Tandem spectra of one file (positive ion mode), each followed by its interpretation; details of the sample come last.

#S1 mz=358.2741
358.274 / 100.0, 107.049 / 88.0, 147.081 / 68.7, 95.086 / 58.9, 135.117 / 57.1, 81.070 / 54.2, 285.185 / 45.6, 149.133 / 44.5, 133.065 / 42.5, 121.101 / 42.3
Ion C23H36NO2+, likely [M+H]+ of C23H35NO2; structure open. RT 5.7 min.
Fragment ions: 358.274: C23H36NO2+ precursor | 285.185: C19H25O2+ (C4H11N lost) | 149.133: C11H17+ | 147.081: C10H11O+ | 135.117: C10H15+ | 133.065: C9H9O+ | 121.101: C9H13+ | 107.049: C7H7O+ | 95.086: C7H11+ | 81.070: C6H9+
Ranked candidates for C23H35NO2 [M+H]+: CC(C)CNC(=O)C=CC=CCCCCCCCCc1ccc(O)cc1 (in silico) (0.21) | other (0.79)

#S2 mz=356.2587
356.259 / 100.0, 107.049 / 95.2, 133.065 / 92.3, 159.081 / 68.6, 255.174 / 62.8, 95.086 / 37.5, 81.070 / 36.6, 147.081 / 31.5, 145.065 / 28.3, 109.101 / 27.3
The ion is C23H34NO2+. Likely class: Steroids and steroid derivatives. RT 5.6 min.
Fragment ions: 356.259: C23H34NO2+ precursor | 255.174: C18H23O+ (C5H11NO lost) | 159.081: C11H11O+ (C12H23NO lost) | 147.081: C10H11O+ | 145.065: C10H9O+ | 133.065: C9H9O+ | 109.101: C8H13+ | 107.049: C7H7O+ | 95.086: C7H11+ | 81.070: C6H9+

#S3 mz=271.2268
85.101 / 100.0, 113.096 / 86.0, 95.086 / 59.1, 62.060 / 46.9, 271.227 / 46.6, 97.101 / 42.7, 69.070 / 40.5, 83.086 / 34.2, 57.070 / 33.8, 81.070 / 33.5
Ion C16H31O3+, likely [M+H]+ of C16H30O3; structure open. Likely class: Fatty Acyls. RT 5.5 min.
Fragment ions: 271.227: C16H31O3+ precursor | 113.096: C7H13O+ (C9H18O2 lost) | 97.101: C7H13+ (C9H18O3 lost) | 95.086: C7H11+ (C9H20O3 lost) | 85.101: C6H13+ (C10H18O3 lost) | 83.086: C6H11+ (C10H20O3 lost) | 81.070: C6H9+ (C10H22O3 lost) | 69.070: C5H9+ | 57.070: C4H9+
Ranked candidates for C16H30O3 [M+H]+: 10-keto palmitic acid, CCCCCCC(=O)CCCCCCCCC(=O)O (0.30) | other (0.70)

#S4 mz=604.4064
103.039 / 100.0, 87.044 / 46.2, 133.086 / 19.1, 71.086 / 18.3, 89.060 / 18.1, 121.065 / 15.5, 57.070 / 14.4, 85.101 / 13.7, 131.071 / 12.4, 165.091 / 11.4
Ion C31H58NO10+, likely [M+NH4]+ of C31H54O10; structure open. Likely class: Phenol ethers. RT 5.8 min.
Fragment ions: 165.091: C10H13O2+ | 133.086: C6H13O3+ | 131.071: C6H11O3+ | 121.065: C8H9O+ | 103.039: C4H7O3+ | 89.060: C4H9O2+ | 87.044: C4H7O2+ | 85.101: C6H13+ | 71.086: C5H11+ | 57.070: C4H9+
Ranked candidates for C31H54O10 [M+NH4]+: CCCCCCCCCc1ccc(OCCOCCOCCOCCOCCOCCOCCOCC(=O)O)cc1 (0.50) | CCC(C)CCC(CC)c1ccc(OCCOCCOCCOCCOCCOCCOCCOCC(=O)O)cc1 (0.07) | other (0.43)

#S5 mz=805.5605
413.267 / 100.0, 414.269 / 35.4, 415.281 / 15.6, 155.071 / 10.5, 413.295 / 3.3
Unknown. RT 5.0 min.

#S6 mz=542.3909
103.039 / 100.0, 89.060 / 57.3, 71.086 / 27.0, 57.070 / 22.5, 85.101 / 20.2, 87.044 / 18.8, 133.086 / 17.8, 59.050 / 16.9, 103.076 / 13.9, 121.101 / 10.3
Ion C26H56NO10+, likely [M+NH4]+ of C26H52O10; structure open. Likely class: Carboxylic acids and derivatives. RT 5.4 min.
Fragment ions: 133.086: C6H13O3+ | 121.101: C9H13+ | 103.076: C5H11O2+ | 103.039: C4H7O3+ | 89.060: C4H9O2+ | 87.044: C4H7O2+ | 85.101: C6H13+ | 71.086: C5H11+ | 59.050: C3H7O+ | 57.070: C4H9+
Ranked candidates for C26H52O10 [M+NH4]+: CCCCCCCCCCOCCOCCOCCOCCOCCOCCOCCOCC(=O)O (0.50) | CCCCCCOCCOCCOCCOCCOCCOCCOCCOCC(=O)OC(C)(C)C (0.18) | other (0.32)

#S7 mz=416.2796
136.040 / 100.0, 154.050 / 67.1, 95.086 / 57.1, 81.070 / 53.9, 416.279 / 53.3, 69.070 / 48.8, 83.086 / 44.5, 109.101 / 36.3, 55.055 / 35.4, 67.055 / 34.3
The ion is C25H38NO4+. Likely class: Benzene and substituted derivatives. RT 5.6 min.
Fragment ions: 416.279: C25H38NO4+ precursor | 154.050: C7H8NO3+ | 136.040: C7H6NO2+ | 109.101: C8H13+ | 95.086: C7H11+ | 83.086: C6H11+ | 81.070: C6H9+ | 69.070: C5H9+ | 67.055: C5H7+ | 55.055: C4H7+

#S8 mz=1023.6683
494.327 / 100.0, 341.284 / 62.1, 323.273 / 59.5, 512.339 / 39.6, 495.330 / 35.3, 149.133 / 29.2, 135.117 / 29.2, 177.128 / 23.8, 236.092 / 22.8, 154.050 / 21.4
The ion is C62H91N2O10+. Likely class: Steroids and steroid derivatives. RT 5.8 min.
Fragment ions: 512.339: C31H46NO5+ | 494.327: C31H44NO4+ | 341.284: C24H37O+ | 323.273: C24H35+ | 236.092: C12H14NO4+ | 177.128: C12H17O+ | 154.050: C7H8NO3+ | 149.133: C11H17+ | 135.117: C10H15+

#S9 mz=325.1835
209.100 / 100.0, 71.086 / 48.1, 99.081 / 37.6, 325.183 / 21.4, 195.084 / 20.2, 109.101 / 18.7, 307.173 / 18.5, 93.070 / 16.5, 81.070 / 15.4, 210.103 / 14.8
The ion is C18H29O3S+. RT 5.7 min.
Fragment ions: 325.183: C18H29O3S+ precursor | 307.173: C18H27O2S+ (H2O lost) | 209.100: C12H17OS+ (C6H12O2 lost) | 195.084: C11H15OS+ (C7H14O2 lost) | 109.101: C8H13+ | 99.081: C6H11O+ | 93.070: C7H9+ | 81.070: C6H9+ | 71.086: C5H11+

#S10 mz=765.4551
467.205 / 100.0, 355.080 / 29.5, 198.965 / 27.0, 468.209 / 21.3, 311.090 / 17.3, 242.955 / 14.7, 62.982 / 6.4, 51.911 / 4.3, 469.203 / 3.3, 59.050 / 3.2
Not annotated. RT 6.1 min.

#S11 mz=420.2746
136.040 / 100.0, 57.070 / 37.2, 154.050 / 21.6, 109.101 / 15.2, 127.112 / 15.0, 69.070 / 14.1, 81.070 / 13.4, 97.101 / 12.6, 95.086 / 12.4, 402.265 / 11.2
Tentative composition C24H38NO5+. RT 5.8 min.
Fragment ions: 402.265: C24H36NO4+ (H2O lost) | 154.050: C7H8NO3+ | 136.040: C7H6NO2+ | 127.112: C8H15O+ | 109.101: C8H13+ | 97.101: C7H13+ | 95.086: C7H11+ | 81.070: C6H9+ | 69.070: C5H9+ | 57.070: C4H9+

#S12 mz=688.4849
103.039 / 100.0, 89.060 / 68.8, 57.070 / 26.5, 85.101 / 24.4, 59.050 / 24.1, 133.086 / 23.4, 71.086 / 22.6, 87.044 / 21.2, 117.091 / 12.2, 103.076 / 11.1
Ion C33H70NO13+, likely [M+NH4]+ of C33H66O13; structure open. Likely class: Carboxylic acids and derivatives. RT 5.6 min.
Fragment ions: 133.086: C6H13O3+ | 117.091: C6H13O2+ | 103.076: C5H11O2+ | 103.039: C4H7O3+ | 89.060: C4H9O2+ | 87.044: C4H7O2+ | 85.101: C6H13+ | 71.086: C5H11+ | 59.050: C3H7O+ | 57.070: C4H9+
Ranked candidates for C33H66O13 [M+NH4]+: CCCCCCCCCCCOCCOCCOCCOCCOCCOCCOCCOCCOCCOCCOCC(=O)O (in silico) (0.19) | other (0.81)

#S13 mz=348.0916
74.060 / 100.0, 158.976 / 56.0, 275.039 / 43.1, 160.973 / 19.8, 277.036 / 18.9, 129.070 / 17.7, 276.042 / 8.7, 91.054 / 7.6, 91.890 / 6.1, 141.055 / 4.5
Ion C19H20Cl2NO+, likely [M+H]+ of C19H19Cl2NO; structure open. RT 5.4 min.
Fragment ions: 275.039: C16H13Cl2+ (C3H7NO lost) | 158.976: C7H5Cl2+ (C12H15NO lost) | 129.070: C10H9+ | 91.054: C7H7+ | 74.060: C3H8NO+
Ranked candidates for C19H19Cl2NO [M+H]+: CCC(=O)NC1CCC(c2ccc(Cl)c(Cl)c2)c2ccccc21 (0.33) | other (0.67)

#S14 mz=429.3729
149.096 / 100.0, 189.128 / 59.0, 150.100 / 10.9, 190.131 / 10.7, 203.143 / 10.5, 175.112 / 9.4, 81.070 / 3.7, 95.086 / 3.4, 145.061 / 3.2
The ion is C29H49O2+. Likely class: Prenol lipids. RT 5.3 min.
Fragment ions: 203.143: C14H19O+ | 189.128: C13H17O+ | 175.112: C12H15O+ | 149.096: C10H13O+

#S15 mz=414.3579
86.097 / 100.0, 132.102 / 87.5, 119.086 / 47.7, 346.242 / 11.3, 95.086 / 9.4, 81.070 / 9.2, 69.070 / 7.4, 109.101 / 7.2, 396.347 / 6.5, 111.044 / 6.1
The ion is C24H48NO4+. Likely class: Carboxylic acids and derivatives. RT 6.0 min.
Fragment ions: 396.347: C24H46NO3+ (H2O lost) | 132.102: C6H14NO2+ | 119.086: C9H11+ | 111.044: C6H7O2+ | 109.101: C8H13+ | 95.086: C7H11+ | 86.097: C5H12N+ | 81.070: C6H9+ | 69.070: C5H9+

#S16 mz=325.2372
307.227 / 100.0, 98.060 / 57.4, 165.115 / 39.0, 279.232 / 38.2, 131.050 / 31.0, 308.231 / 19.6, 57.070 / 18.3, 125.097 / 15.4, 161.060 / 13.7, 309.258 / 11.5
Ion C19H33O4+, likely [M+H]+ of C19H32O4; structure open. RT 5.1 min.
Fragment ions: 307.227: C19H31O3+ (H2O lost) | 279.232: C18H31O2+ (CH2O2 lost) | 161.060: C10H9O2+ (C9H24O2 lost) | 131.050: C9H7O+ (C10H26O3 lost) | 125.097: C8H13O+ | 57.070: C4H9+

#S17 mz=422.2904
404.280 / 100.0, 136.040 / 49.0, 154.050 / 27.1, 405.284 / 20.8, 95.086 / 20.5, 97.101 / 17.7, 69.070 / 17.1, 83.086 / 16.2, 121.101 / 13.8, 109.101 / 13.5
The ion is C24H40NO5+. Likely class: Benzene and substituted derivatives. RT 5.6 min.
Fragment ions: 404.280: C24H38NO4+ (H2O lost) | 154.050: C7H8NO3+ | 136.040: C7H6NO2+ | 121.101: C9H13+ | 109.101: C8H13+ | 97.101: C7H13+ | 95.086: C7H11+ | 83.086: C6H11+ | 69.070: C5H9+

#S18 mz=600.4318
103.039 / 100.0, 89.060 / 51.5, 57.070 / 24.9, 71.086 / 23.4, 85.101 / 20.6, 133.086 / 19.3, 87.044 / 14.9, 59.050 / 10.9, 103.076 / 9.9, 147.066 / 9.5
Ion C29H62NO11+, likely [M+NH4]+ of C29H58O11; structure open. RT 5.7 min.
Fragment ions: 147.066: C6H11O4+ | 133.086: C6H13O3+ | 103.076: C5H11O2+ | 103.039: C4H7O3+ | 89.060: C4H9O2+ | 87.044: C4H7O2+ | 85.101: C6H13+ | 71.086: C5H11+ | 59.050: C3H7O+ | 57.070: C4H9+
Ranked candidates for C29H58O11 [M+NH4]+: CCCCCCCCCCCOCCOCCOCCOCCOCCOCCOCCOCCOCC(=O)O (in silico) (0.19) | other (0.81)

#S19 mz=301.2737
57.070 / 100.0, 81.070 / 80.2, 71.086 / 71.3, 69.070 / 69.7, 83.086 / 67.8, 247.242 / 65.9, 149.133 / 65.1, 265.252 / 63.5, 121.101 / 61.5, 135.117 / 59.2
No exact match. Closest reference: 16-hydroxypalmitic acid, O=C(O)CCCCCCCCCCCCCCCO ([M+H]+ 273.2424), shifted by +28.0313 (+C2H4). 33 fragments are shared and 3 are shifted. Ion C18H37O3+, neutral C18H36O3. Suggests C2H4 more (chain two carbons longer, or two methyls). The formula is firmer than the structure. RT 5.9 min.
Fragment ions: 265.252: C18H33O+ (2 H2O lost) | 247.242: C18H31+ (3 H2O lost) | 149.133: C11H17+ (C7H20O3 lost) | 135.117: C10H15+ (C8H22O3 lost) | 121.101: C9H13+ (C9H24O3 lost) | 83.086: C6H11+ | 81.070: C6H9+ | 71.086: C5H11+ | 69.070: C5H9+ | 57.070: C4H9+

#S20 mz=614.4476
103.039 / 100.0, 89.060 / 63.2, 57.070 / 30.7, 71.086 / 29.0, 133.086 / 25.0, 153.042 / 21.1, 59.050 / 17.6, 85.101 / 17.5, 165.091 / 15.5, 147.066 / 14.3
The ion is C30H64NO11+. Likely class: Carboxylic acids and derivatives. RT 6.0 min.
Fragment ions: 165.091: C10H13O2+ | 153.042: C7H7NO3+• | 147.066: C6H11O4+ | 133.086: C6H13O3+ | 103.039: C4H7O3+ | 89.060: C4H9O2+ | 85.101: C6H13+ | 71.086: C5H11+ | 59.050: C3H7O+ | 57.070: C4H9+

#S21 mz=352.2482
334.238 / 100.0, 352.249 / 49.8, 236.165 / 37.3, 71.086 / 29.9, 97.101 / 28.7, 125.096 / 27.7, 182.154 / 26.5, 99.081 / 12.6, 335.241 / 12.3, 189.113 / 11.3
The ion is C20H34NO4+. Likely class: Fatty Acyls. RT 5.0 min.
Fragment ions: 352.249: C20H34NO4+ precursor | 334.238: C20H32NO3+ (H2O lost) | 236.165: C14H22NO2+ (C6H12O2 lost) | 189.113: C9H17O4+ (C11H17N lost) | 182.154: C11H20NO+ (C9H14O3 lost) | 125.096: C8H13O+ | 99.081: C6H11O+ | 97.101: C7H13+ | 71.086: C5H11+

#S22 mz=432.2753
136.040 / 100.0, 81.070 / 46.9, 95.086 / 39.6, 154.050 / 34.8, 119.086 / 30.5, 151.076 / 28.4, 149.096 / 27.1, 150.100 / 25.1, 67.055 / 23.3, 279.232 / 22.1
Ion C25H38NO5+, likely [M+H]+ of C25H37NO5; structure open. RT 5.8 min.
Fragment ions: 279.232: C18H31O2+ (C7H7NO3 lost) | 154.050: C7H8NO3+ | 151.076: C9H11O2+ | 149.096: C10H13O+ | 136.040: C7H6NO2+ | 119.086: C9H11+ | 95.086: C7H11+ | 81.070: C6H9+ | 67.055: C5H7+

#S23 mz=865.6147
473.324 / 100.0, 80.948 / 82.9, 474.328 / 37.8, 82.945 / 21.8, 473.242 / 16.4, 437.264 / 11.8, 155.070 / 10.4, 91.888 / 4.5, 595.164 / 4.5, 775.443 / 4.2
No confident match or formula. RT 5.0 min.

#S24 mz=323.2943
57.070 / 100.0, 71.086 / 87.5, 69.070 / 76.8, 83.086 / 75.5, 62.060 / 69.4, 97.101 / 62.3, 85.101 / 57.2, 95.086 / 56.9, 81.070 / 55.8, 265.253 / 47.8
The ion is C21H39O2+. Likely class: Fatty Acyls. RT 6.0 min.
Fragment ions: 265.253: C18H33O+ (C3H6O lost) | 97.101: C7H13+ | 95.086: C7H11+ | 85.101: C6H13+ | 83.086: C6H11+ | 81.070: C6H9+ | 71.086: C5H11+ | 69.070: C5H9+ | 57.070: C4H9+

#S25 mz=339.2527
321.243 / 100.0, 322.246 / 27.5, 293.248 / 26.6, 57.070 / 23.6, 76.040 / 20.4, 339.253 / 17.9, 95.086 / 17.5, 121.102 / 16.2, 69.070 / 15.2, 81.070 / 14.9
Ion C20H35O4+, likely [M+H]+ of C20H34O4; structure open. RT 5.3 min.
Fragment ions: 339.253: C20H35O4+ precursor | 321.243: C20H33O3+ (H2O lost) | 293.248: C19H33O2+ (CH2O2 lost) | 121.102: C9H13+ | 95.086: C7H11+ | 81.070: C6H9+ | 69.070: C5H9+ | 57.070: C4H9+

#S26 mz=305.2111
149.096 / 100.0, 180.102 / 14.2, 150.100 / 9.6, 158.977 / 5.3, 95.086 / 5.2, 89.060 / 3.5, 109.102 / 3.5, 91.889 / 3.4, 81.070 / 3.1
Ion C19H29O3+, likely [M+H]+ of C19H28O3; structure open. RT 5.8 min.
Fragment ions: 149.096: C10H13O+ (C9H16O2 lost) | 95.086: C7H11+
Ranked candidates for C19H28O3 [M+H]+: Cc1cc(C)c2c(c1C)OC(C)(CCCC(C)C(=O)O)CC2 (in silico) (0.15) | other (0.85)

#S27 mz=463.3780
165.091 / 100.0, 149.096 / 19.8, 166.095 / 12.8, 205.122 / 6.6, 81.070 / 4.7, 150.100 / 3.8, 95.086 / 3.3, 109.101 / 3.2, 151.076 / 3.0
The ion is C29H51O4+. Likely class: Prenol lipids. RT 6.0 min.
Fragment ions: 205.122: C13H17O2+ | 165.091: C10H13O2+ | 149.096: C10H13O+ | 81.070: C6H9+

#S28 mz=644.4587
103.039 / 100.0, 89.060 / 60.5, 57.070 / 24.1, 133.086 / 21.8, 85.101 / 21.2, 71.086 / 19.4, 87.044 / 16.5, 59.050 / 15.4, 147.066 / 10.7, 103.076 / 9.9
Ion C31H66NO12+, likely [M+NH4]+ of C31H62O12; structure open. Likely class: Carboxylic acids and derivatives. RT 5.7 min.
Fragment ions: 147.066: C6H11O4+ | 133.086: C6H13O3+ | 103.076: C5H11O2+ | 103.039: C4H7O3+ | 89.060: C4H9O2+ | 87.044: C4H7O2+ | 85.101: C6H13+ | 71.086: C5H11+ | 59.050: C3H7O+ | 57.070: C4H9+
Ranked candidates for C31H62O12 [M+NH4]+: CCCCCCCCCCCOCCOCCOCCOCCOCCOCCOCCOCCOCCOCC(=O)O (0.49) | other (0.51)

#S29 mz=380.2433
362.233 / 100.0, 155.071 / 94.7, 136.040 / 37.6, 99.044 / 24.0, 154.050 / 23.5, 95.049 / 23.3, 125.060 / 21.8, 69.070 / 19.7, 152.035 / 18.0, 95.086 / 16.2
The ion is C21H34NO5+. RT 5.0 min.
Fragment ions: 362.233: C21H32NO4+ (H2O lost) | 155.071: C8H11O3+ | 154.050: C7H8NO3+ | 152.035: C7H6NO3+ | 136.040: C7H6NO2+ | 125.060: C7H9O2+ | 99.044: C5H7O2+ | 95.086: C7H11+ | 95.049: C6H7O+ | 69.070: C5H9+

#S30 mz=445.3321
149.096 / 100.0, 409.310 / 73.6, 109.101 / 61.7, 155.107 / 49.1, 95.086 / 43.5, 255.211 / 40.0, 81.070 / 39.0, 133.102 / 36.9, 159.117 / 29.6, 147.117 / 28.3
Ion C28H45O4+, likely [M+H]+ of C28H44O4; structure open. RT 5.2 min.
Fragment ions: 409.310: C28H41O2+ (2 H2O lost) | 255.211: C19H27+ (C9H18O4 lost) | 159.117: C12H15+ | 155.107: C9H15O2+ | 149.096: C10H13O+ | 147.117: C11H15+ | 133.102: C10H13+ | 109.101: C8H13+ | 95.086: C7H11+ | 81.070: C6H9+

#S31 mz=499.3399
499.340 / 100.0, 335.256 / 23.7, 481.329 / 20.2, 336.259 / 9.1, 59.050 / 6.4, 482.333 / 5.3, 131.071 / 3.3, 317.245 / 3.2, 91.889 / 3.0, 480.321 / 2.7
Ion C29H48NaO5+, likely [M+Na]+ of C29H48O5; structure open. Likely class: Prenol lipids. RT 5.8 min.
Fragment ions: 499.340: C29H48NaO5+ precursor | 481.329: C29H46NaO4+ (H2O lost) | 335.256: C19H36NaO3+ (C10H12O2 lost) | 317.245: C19H34NaO2+ (C10H14O3 lost) | 131.071: C6H11O3+ | 59.050: C3H7O+
Ranked candidates for C29H48O5 [M+Na]+: CC1=C(C)C(=O)C(CCC(C)(O)CCCC(C)CCCC(C)CCCC(C)C(=O)O)=C(C)C1=O (0.20) | Cc1c(C)c2c(c(C)c1O)CCC(C)(CCCC(C)CCCC(C)(O)CCCC(C)C(=O)O)O2 (in silico) (0.14) | other (0.66)

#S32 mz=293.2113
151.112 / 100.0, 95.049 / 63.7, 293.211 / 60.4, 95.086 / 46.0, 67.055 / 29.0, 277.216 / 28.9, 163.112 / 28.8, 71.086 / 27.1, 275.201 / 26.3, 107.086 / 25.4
The ion is C18H29O3+. RT 5.1 min.
Fragment ions: 293.211: C18H29O3+ precursor | 275.201: C18H27O2+ (H2O lost) | 163.112: C11H15O+ (C7H14O2 lost) | 151.112: C10H15O+ (C8H14O2 lost) | 107.086: C8H11+ (C10H18O3 lost) | 95.086: C7H11+ (C11H18O3 lost) | 95.049: C6H7O+ (C12H22O2 lost) | 71.086: C5H11+ | 67.055: C5H7+

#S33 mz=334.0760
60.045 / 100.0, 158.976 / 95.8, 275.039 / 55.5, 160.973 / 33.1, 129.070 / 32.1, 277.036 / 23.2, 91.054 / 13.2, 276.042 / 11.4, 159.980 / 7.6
Ion C18H18Cl2NO+, likely [M+H]+ of C18H17Cl2NO; structure open. RT 5.2 min.
Fragment ions: 275.039: C16H13Cl2+ (C2H5NO lost) | 158.976: C7H5Cl2+ (C11H13NO lost) | 129.070: C10H9+ | 91.054: C7H7+ | 60.045: C2H6NO+
Ranked candidates for C18H17Cl2NO [M+H]+: CC(=O)NC1CCC(c2ccc(Cl)c(Cl)c2)c2ccccc21 (0.49) | CN(C=O)C1CCC(c2ccc(Cl)c(Cl)c2)c2ccccc21 (0.08) | other (0.43)

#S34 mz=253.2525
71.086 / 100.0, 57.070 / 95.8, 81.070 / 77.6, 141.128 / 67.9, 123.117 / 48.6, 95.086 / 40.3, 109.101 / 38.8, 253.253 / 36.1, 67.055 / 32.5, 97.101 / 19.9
The ion is C17H33O+. Likely class: Fatty Acyls. RT 6.1 min.
Fragment ions: 253.253: C17H33O+ precursor | 141.128: C9H17O+ (C8H16 lost) | 123.117: C9H15+ (C8H18O lost) | 109.101: C8H13+ (C9H20O lost) | 97.101: C7H13+ (C10H20O lost) | 95.086: C7H11+ (C10H22O lost) | 81.070: C6H9+ (C11H24O lost) | 71.086: C5H11+ (C12H22O lost) | 67.055: C5H7+ (C12H26O lost) | 57.070: C4H9+ (C13H24O lost)

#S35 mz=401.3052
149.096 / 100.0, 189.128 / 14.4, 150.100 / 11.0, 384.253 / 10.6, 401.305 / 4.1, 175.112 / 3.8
The ion is C26H41O3+. RT 5.5 min.
Fragment ions: 401.305: C26H41O3+ precursor | 189.128: C13H17O+ | 149.096: C10H13O+

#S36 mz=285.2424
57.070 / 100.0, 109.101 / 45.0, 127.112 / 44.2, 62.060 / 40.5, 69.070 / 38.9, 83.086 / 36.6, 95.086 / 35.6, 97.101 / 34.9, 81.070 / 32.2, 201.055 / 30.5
The ion is C17H33O3+. RT 5.8 min.
Fragment ions: 127.112: C8H15O+ (C9H18O2 lost) | 109.101: C8H13+ (C9H20O3 lost) | 97.101: C7H13+ (C10H20O3 lost) | 95.086: C7H11+ (C10H22O3 lost) | 83.086: C6H11+ | 81.070: C6H9+ | 69.070: C5H9+ | 57.070: C4H9+

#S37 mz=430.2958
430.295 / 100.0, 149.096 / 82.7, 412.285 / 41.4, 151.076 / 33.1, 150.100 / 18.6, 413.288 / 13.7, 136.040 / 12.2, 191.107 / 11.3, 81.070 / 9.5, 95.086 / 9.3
The ion is C26H40NO4+. RT 5.9 min.
Fragment ions: 430.295: C26H40NO4+ precursor | 412.285: C26H38NO3+ (H2O lost) | 191.107: C12H15O2+ | 151.076: C9H11O2+ | 149.096: C10H13O+ | 136.040: C7H6NO2+ | 95.086: C7H11+ | 81.070: C6H9+

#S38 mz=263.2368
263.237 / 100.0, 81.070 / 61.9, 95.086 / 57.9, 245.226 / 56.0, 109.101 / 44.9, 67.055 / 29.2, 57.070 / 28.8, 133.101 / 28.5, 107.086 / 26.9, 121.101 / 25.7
[M+H]+ of 2,4,6-Tri-tert-butylphenol (C18H30O); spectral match. CC(C)(C)c1cc(C(C)(C)C)c(O)c(C(C)(C)C)c1. (Benzene and substituted derivatives). RT 6.1 min.
Fragment ions: 263.237: C18H31O+ precursor | 245.226: C18H29+ (H2O lost) | 133.101: C10H13+ (C8H18O lost) | 121.101: C9H13+ (C9H18O lost) | 109.101: C8H13+ (C10H18O lost) | 107.086: C8H11+ (C10H20O lost) | 95.086: C7H11+ (C11H20O lost) | 81.070: C6H9+ (C12H22O lost) | 67.055: C5H7+ (C13H24O lost) | 57.070: C4H9+

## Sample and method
Species: Homo sapiens
Acquired on: Q Exactive
Preparation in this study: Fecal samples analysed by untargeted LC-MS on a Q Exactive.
Material: feces
Clinical group: inflammatory bowel disease
Dataset: IBD Stool Samples Metabolomics
